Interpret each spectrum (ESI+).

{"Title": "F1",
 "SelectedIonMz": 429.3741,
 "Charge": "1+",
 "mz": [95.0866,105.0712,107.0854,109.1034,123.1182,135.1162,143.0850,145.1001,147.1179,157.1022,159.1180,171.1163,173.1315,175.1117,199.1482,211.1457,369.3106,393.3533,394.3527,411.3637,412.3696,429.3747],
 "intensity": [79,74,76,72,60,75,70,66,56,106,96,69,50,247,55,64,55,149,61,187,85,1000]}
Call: Ion C29H49O2+, likely [M+H]+ of C29H48O2; structure open. Likely class: Steroids and steroid derivatives. (p = 0.89). It comes off at 10.0 min.
Chance of each structure for C29H48O2 [M+H]+: 0.12 CCC(CCC(C)C1CCC2C3C(=O)C=C4CC(O)CCC4(C)C3CCC12C)C(C)C | 0.06 Stigmastane-3,6-dione, CCC(CCC(C)C1CCC2C3CC(=O)C4CC(=O)CCC4(C)C3CCC12C)C(C)C | 0.04 CCC(CCC(C)C1CCC2C3C(C=O)=C4CC(O)CCC4(C)C3CCC12C)C(C)C | 0.78 none of these

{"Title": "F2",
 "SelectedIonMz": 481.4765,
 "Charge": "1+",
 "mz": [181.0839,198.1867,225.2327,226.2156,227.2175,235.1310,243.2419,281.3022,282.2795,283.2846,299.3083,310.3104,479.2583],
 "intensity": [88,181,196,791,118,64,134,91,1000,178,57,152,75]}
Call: Ion C30H61N2O2+, likely [M+H]+ of C30H60N2O2; structure open. (p = 0.97). It comes off at 10.6 min.
Chance of each structure for C30H60N2O2 [M+H]+: 0.18 CCCCCCCCCCCCCCCC(=O)NCCNC(=O)CCCCCCCCCCC (in silico) | 0.82 none of these

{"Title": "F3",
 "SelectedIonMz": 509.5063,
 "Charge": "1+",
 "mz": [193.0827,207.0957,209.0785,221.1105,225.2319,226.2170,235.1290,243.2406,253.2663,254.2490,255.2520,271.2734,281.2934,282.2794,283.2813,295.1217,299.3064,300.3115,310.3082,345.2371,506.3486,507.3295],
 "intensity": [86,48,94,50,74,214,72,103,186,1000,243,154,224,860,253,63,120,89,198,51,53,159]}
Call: Ion C32H65N2O2+, likely [M+H]+ of C32H64N2O2; structure open. Likely class: Fatty Acyls. (p = 0.93). It comes off at 11.3 min.
Chance of each structure for C32H64N2O2 [M+H]+: 0.50 N-[2-(tetradecanoylamino)ethyl]hexadecanamide, CCCCCCCCCCCCCCCC(=O)NCCNC(=O)CCCCCCCCCCCCC | 0.50 none of these

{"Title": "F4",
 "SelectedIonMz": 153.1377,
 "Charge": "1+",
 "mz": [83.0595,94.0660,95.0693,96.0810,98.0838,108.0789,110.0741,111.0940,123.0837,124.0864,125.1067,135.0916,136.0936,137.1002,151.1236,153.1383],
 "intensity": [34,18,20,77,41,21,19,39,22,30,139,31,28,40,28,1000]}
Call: Ion formula C9H17N2+; adduct and structure open. Likely class: Azepanes. (p = 0.92). It comes off at 13.2 min.

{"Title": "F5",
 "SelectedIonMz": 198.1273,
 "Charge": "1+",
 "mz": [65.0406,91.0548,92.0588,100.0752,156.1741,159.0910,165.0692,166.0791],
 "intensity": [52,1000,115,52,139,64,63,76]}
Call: Ion formula C14H16N+; adduct and structure open. (p = 1.00). It comes off at 13.2 min.

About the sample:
Organism: Homo sapiens
Mass spectrometer: maXis
Study design: Human fecal samples analysed by untargeted LC-MS metabolomics.
Preparation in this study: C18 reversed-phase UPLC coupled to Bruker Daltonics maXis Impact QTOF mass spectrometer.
Run details: material: feces; method: C18 reversed-phase UPLC, Bruker maXis Impact QTOF
Study: ONR - Human- QTOF
Keywords: human, fecal
MassIVE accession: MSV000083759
